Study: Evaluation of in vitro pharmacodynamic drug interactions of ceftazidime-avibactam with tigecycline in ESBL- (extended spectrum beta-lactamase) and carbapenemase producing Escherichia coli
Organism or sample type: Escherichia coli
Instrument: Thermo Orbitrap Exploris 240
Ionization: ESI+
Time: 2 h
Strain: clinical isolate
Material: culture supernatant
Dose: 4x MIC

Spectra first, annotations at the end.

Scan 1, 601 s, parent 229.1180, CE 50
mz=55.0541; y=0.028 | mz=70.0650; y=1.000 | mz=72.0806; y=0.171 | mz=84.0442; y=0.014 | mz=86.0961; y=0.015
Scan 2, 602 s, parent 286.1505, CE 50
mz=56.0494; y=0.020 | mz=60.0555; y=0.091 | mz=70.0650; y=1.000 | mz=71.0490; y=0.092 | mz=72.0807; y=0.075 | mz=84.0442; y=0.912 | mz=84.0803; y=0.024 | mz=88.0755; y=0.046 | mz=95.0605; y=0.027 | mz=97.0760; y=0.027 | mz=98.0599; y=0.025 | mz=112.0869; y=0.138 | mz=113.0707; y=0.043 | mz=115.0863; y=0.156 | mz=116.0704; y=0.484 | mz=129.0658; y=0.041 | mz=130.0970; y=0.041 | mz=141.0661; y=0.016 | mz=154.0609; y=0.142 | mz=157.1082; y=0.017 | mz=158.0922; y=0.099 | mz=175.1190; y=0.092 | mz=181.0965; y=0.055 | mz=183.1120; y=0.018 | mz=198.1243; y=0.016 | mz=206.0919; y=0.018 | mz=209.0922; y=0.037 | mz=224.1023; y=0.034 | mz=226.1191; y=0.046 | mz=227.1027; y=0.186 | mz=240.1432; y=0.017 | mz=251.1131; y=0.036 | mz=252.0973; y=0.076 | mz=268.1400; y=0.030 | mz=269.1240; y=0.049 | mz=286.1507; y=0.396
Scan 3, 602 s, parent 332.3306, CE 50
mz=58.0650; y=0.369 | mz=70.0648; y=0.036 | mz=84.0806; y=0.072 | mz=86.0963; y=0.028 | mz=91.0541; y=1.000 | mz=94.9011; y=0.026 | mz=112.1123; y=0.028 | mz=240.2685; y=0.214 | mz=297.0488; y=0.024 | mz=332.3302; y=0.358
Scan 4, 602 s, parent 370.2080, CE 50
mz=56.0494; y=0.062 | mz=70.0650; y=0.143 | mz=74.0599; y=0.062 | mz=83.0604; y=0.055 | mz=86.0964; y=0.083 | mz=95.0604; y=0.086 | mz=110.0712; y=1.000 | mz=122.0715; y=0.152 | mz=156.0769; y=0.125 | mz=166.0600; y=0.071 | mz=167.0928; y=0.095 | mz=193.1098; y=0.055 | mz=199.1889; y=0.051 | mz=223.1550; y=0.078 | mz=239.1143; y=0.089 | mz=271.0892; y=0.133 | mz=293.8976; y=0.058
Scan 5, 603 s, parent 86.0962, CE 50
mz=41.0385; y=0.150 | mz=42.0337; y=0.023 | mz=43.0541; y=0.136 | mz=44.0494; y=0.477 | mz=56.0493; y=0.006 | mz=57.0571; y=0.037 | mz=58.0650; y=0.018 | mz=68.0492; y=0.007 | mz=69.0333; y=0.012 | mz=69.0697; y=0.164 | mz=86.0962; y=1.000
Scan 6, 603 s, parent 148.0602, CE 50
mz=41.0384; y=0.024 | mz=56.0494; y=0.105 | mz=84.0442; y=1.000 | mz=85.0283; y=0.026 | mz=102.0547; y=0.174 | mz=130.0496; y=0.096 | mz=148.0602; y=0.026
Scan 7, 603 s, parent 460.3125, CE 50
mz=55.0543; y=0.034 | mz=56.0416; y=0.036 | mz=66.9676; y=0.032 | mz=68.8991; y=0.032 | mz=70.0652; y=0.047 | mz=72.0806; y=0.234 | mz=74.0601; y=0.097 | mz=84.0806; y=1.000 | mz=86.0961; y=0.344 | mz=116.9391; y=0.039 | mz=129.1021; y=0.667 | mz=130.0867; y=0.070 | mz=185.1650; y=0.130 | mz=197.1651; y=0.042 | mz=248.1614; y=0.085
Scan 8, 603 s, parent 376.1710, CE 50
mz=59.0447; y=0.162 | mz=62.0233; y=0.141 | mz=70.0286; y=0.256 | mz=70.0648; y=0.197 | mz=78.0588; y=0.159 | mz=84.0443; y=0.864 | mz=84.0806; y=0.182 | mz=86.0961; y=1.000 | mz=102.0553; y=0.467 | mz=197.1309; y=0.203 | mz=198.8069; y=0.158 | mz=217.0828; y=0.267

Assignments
1 (229.1180): Likely formula C10H16N2O4 ([M+H]+, ion C10H17N2O4+). Likely class: Carboxylic acids and derivatives.
Peak assignments: 72.0806 C4H10N+; 70.0650 C4H8N+
2 (286.1505): Likely formula C11H19N5O4 ([M+H]+, ion C11H20N5O4+). Likely class: Carboxylic acids and derivatives.
Possible structures for C11H19N5O4 [M+H]+ (probability): 17% NC(N)=NCCCC(NC(=O)C1CCC(=O)N1)C(=O)O; 83% none of these
Peak assignments: 286.1507 C11H20N5O4+ precursor; 269.1240 C11H17N4O4+; 227.1027 C10H15N2O4+; 226.1191 C10H16N3O3+; 181.0965 C9H13N2O2+; 175.1190 C6H15N4O2+; 158.0922 C6H12N3O2+; 154.0609 C6H8N3O2+; 130.0970 C5H12N3O+; 129.0658 C5H9N2O2+; 116.0704 C5H10NO2+; 115.0863 C5H11N2O+; 113.0707 C5H9N2O+; 112.0869 C5H10N3+; 88.0755 C4H10NO+; 84.0442 C4H6NO+; 72.0807 C4H10N+; 71.0490 C4H7O+; 70.0650 C4H8N+
3 (332.3306): The ion is C23H42N+.
Peak assignments: 332.3302 C23H42N+ precursor; 240.2685 C16H34N+; 91.0541 C7H7+; 84.0806 C5H10N+; 58.0650 C3H8N+
4 (370.2080): Likely formula C16H27N5O5 ([M+H]+, ion C16H28N5O5+).
Peak assignments: 239.1143 C10H15N4O3+; 223.1550 C11H19N4O+; 167.0928 C7H11N4O+; 166.0600 C7H8N3O2+; 156.0769 C6H10N3O2+; 122.0715 C6H8N3+; 110.0712 C5H8N3+; 95.0604 C5H7N2+; 86.0964 C5H12N+; 83.0604 C4H7N2+; 74.0599 C3H8NO+; 70.0650 C4H8N+; 56.0494 C3H6N+
5 (86.0962): The ion is C5H12N+.
Peak assignments: 86.0962 C5H12N+ precursor; 69.0697 C5H9+; 44.0494 C2H6N+; 43.0541 C3H7+; 42.0337 C2H4N+; 41.0385 C3H5+
6 (148.0602): [M+H]+ of glutamic acid (C5H9NO4); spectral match. C(CC(=O)O)C(N)C(=O)O. Class: Carboxylic acids and derivatives.
Peak assignments: 148.0602 C5H10NO4+ precursor; 130.0496 C5H8NO3+; 102.0547 C4H8NO2+; 85.0283 C4H5O2+; 84.0442 C4H6NO+; 56.0494 C3H6N+
7 (460.3125): The ion is C21H42N5O6+. Likely class: Polypeptides.
Peak assignments: 197.1651 C11H21N2O+; 185.1650 C10H21N2O+; 130.0867 C6H12NO2+; 129.1021 C6H13N2O+; 86.0961 C5H12N+; 84.0806 C5H10N+; 74.0601 C3H8NO+; 72.0806 C4H10N+; 70.0652 C4H8N+
8 (376.1710): Likely formula C15H25N3O8 ([M+H]+, ion C15H26N3O8+).
Peak assignments: 102.0553 C4H8NO2+; 86.0961 C5H12N+; 84.0806 C5H10N+; 84.0443 C4H6NO+; 70.0648 C4H8N+; 70.0286 C3H4NO+; 62.0233 CH4NO2+
